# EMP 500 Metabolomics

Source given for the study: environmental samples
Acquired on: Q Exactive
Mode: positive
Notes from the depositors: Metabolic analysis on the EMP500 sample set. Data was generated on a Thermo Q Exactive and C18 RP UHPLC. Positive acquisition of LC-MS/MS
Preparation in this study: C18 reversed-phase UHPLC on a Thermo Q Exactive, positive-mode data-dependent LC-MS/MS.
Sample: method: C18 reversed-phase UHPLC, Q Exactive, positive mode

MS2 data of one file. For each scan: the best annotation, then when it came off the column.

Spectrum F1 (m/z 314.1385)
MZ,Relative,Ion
80.9477,4,
84.9600,7,
89.0595,6,
140.9941,5,
152.8215,5,
282.1123,21,C17H16NO3+ (CH4O lost)
296.1279,27,C18H18NO3+ (H2O lost)
296.1608,7,
314.1381,100,C18H20NO4+ precursor
Spectrum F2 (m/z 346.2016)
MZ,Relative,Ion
79.0025,2,CH3O4+
80.9480,3,
300.1967,5,C19H26NO2+ (CH2O2 lost)
328.1908,17,C20H26NO3+ (H2O lost)
329.1887,8,
346.2017,100,C20H28NO4+ precursor
Spectrum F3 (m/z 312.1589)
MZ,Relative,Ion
73.0288,3,C3H5O2+
80.9482,3,
82.9452,2,
133.0858,3,
248.9009,2,
266.1530,6,C18H20NO+ (CH2O2 lost)
294.1149,4,
294.1487,15,C19H20NO2+ (H2O lost)
295.1468,3,
312.1590,100,C19H22NO3+ precursor
Spectrum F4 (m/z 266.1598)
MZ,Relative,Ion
111.0441,91,C6H7O2+
115.0754,52,C6H11O2+
129.0547,31,C6H9O3+
143.0703,62,C7H11O3+
155.0704,30,C8H11O3+
161.0810,72,C7H13O4+
173.0811,32,C8H13O4+ (C3H11NO2 lost)
187.0965,67,C9H15O4+ (C2H9NO2 lost)
217.1073,100,C10H17O5+ (CH7NO lost)
249.1324,12,C11H21O6+ (NH3 lost)
Spectrum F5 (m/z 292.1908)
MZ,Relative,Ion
80.9482,4,
84.9598,6,
153.8071,3,
246.1856,7,C16H24NO+ (CH2O2 lost)
264.8635,5,
274.1218,5,
274.1810,22,C17H24NO2+ (H2O lost)
292.1921,100,C17H26NO3+ precursor
Spectrum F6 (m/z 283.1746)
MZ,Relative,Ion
59.0504,5,
74.9313,12,
89.0598,100,C4H9O2+
117.0548,9,C5H9O3+
130.0420,7,
133.0861,40,C6H13O3+
166.0744,5,
197.8078,6,
239.1477,9,C10H23O6+ (C2H4O lost)
Spectrum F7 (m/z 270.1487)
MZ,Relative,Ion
66.9781,1,
84.9599,2,
97.9301,1,
147.1546,2,
224.1434,2,C16H18N+ (CH2O2 lost)
251.1246,1,
252.1386,10,C17H18NO+ (H2O lost)
270.1489,100,C17H20NO2+ precursor
Spectrum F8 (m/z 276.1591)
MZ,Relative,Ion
58.0656,8,C3H8N+
84.9598,3,
123.1170,8,C9H15+
171.1264,3,
202.1077,9,
230.1529,15,C15H20NO+ (CH2O2 lost)
230.8811,12,
248.8918,8,
258.1484,20,C16H20NO2+ (H2O lost)
276.1596,100,C16H22NO3+ precursor
Spectrum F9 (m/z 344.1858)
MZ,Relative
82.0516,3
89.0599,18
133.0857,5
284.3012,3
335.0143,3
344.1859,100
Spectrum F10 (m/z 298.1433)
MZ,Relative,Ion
65.9491,2,
69.0340,2,C4H5O+
87.0441,6,C4H7O2+
252.1383,3,C17H18NO+ (CH2O2 lost)
280.1325,16,C18H18NO2+ (H2O lost)
298.1433,100,C18H20NO3+ precursor
Spectrum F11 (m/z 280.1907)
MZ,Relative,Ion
57.0703,3,C4H9+
82.9451,4,
84.9600,4,
108.9765,2,
123.1173,3,C9H15+
149.0233,9,C8H5O3+
234.1852,4,C15H24NO+ (CH2O2 lost)
262.1222,3,
262.1796,2,C16H24NO2+ (H2O lost)
280.1929,100,C16H26NO3+ precursor
Spectrum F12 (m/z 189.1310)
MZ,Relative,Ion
55.0548,10,C4H7+
57.0704,8,C4H9+
62.9903,8,CH3OS+
69.0702,16,C5H9+
77.0058,17,C2H5OS+
83.0857,28,C6H11+
91.0213,12,C3H7OS+ (C7H14 lost)
97.1012,13,C7H13+ (C3H8OS lost)
105.0369,16,C4H9OS+ (C6H12 lost)
189.1307,100,C10H21OS+ precursor
Spectrum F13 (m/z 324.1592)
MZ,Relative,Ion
65.0117,2,
80.9479,3,
170.8753,2,
278.1512,2,
306.1483,10,C20H20NO2+ (H2O lost)
324.1591,100,C20H22NO3+ precursor
Spectrum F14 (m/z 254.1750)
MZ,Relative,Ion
82.9453,9,
87.0444,31,C4H7O2+
208.1702,29,C13H22NO+ (CH2O2 lost)
230.8805,10,
236.1643,100,C14H22NO2+ (H2O lost)
237.1482,9,C14H21O3+ (NH3 lost)
237.1699,7,
254.1725,48,C14H24NO3+ precursor
Spectrum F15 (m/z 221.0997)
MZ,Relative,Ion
90.9770,32,
143.0862,8,C11H11+ (C2H6OS lost)
145.1020,7,C11H13+ (C2H4OS lost)
147.0269,7,C9H7S+ (C4H10O lost)
159.1185,6,
161.0422,51,C10H9S+ (C3H8O lost)
171.1163,31,C13H15+ (H2OS lost)
175.0583,7,C11H11S+ (C2H6O lost)
194.8020,5,
221.0997,100,C13H17OS+ precursor
Spectrum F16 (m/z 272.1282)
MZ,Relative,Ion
58.0656,7,C3H8N+
84.9599,3,
100.0393,14,C4H6NO2+
115.0391,35,C5H7O3+
123.1168,16,
132.0653,12,C5H10NO3+
216.1242,7,
226.1232,6,C15H16NO+ (CH2O2 lost)
254.1183,5,C16H16NO2+ (H2O lost)
272.1281,100,C16H18NO3+ precursor
Spectrum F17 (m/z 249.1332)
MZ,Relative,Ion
83.0493,19,C5H7O+
111.0442,100,C6H7O2+
115.0755,77,C6H11O2+
129.0547,48,C6H9O3+
143.0704,49,C7H11O3+
155.0704,41,C8H11O3+ (C3H10O3 lost)
161.0810,52,C7H13O4+ (C4H8O2 lost)
173.0810,35,C8H13O4+ (C3H8O2 lost)
187.0966,43,C9H15O4+ (C2H6O2 lost)
217.1073,40,C10H17O5+ (CH4O lost)

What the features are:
F1 (314.1385): Ion formula C18H20NO4+; adduct and structure open. Retention 2.2 min.
F2 (346.2016): Ion formula C20H28NO4+; adduct and structure open. (p = 0.96). Retention 2.3 min.
F3 (312.1589): Ion formula C19H22NO3+; adduct and structure open. Retention 2.4 min.
F4 (266.1598): C11H24NO6+; most likely C11H20O6 as [M+NH4]+. No structure assigned. Retention 2.2 min.
Chance of each structure for C11H20O6 [M+NH4]+: 6-O-[2-(2-hydroxyethoxy)ethyl] 1-O-methyl hexanedioate, COC(=O)CCCCC(=O)OCCOCCO (in silico) 15%; O=C(O)CCCCCC(=O)OCCOCCO (in silico) 3%; not listed 82%
F5 (292.1908): Ion formula C17H26NO3+; adduct and structure open. Retention 2.5 min.
F6 (283.1746): Ion formula C12H27O7+; adduct and structure open. Likely class: Organooxygen compounds. May be an in-source fragment. Retention 1.6 min.
F7 (270.1487): Ion formula C17H20NO2+; adduct and structure open. Retention 2.2 min.
F8 (276.1591): Ion formula C16H22NO3+; adduct and structure open. Retention 2.8 min.
F9 (344.1858): Ion formula C20H26NO4+; adduct and structure open. Retention 1.8 min.
F10 (298.1433): C18H20NO3+; most likely C18H19NO3 as [M+H]+. No structure assigned. Retention 2.3 min.
F11 (280.1907): Ion formula C16H26NO3+; adduct and structure open. (p = 0.93). Retention 2.7 min.
F12 (189.1310): C10H21OS+; most likely C10H20OS as [M+H]+. No structure assigned. Retention 2.9 min.
F13 (324.1592): Ion formula C20H22NO3+; adduct and structure open. Retention 2.4 min.
F14 (254.1750): C14H24NO3+; most likely C14H23NO3 as [M+H]+. No structure assigned. Retention 3.0 min.
Chance of each structure: Myxofacycline B, CCCCCCCc1cc(CCCC(=O)O)no1 as [M+H]+ 10%; 4-(5-tert-butyl-2-oxoazepan-1-yl)but-2-enoic acid, CC(C)(C)C1CCC(=O)N(CC=CC(=O)O)CC1 as [M+H]+ 6%; CC1=C2CCCC3(OCCO3)C2(C)CCC1=O as [M+NH4]+ 4%; not listed 80%
F15 (221.0997): Ion formula C13H17OS+; adduct and structure open. Retention 3.0 min.
F16 (272.1282): Ion formula C16H18NO3+; adduct and structure open. (p = 0.96). Retention 2.7 min.
Chance of each structure for C16H17NO3 [M+H]+: O=C(O)CCC1=C2c3ccccc3CCN2C(=O)CC1 36%; Normorphine, Oc1ccc2c3c1OC1C(O)C=CC4C(C2)NCCC341 9%; not listed 55%
F17 (249.1332): C11H21O6+; most likely C11H20O6 as [M+H]+. No structure assigned. (p = 0.99). Retention 2.2 min.
Chance of each structure for C11H20O6 [M+H]+: 6-O-[2-(2-hydroxyethoxy)ethyl] 1-O-methyl hexanedioate, COC(=O)CCCCC(=O)OCCOCCO (in silico) 13%; O=C(O)CCCCCC(=O)OCCOCCO (in silico) 4%; not listed 83%
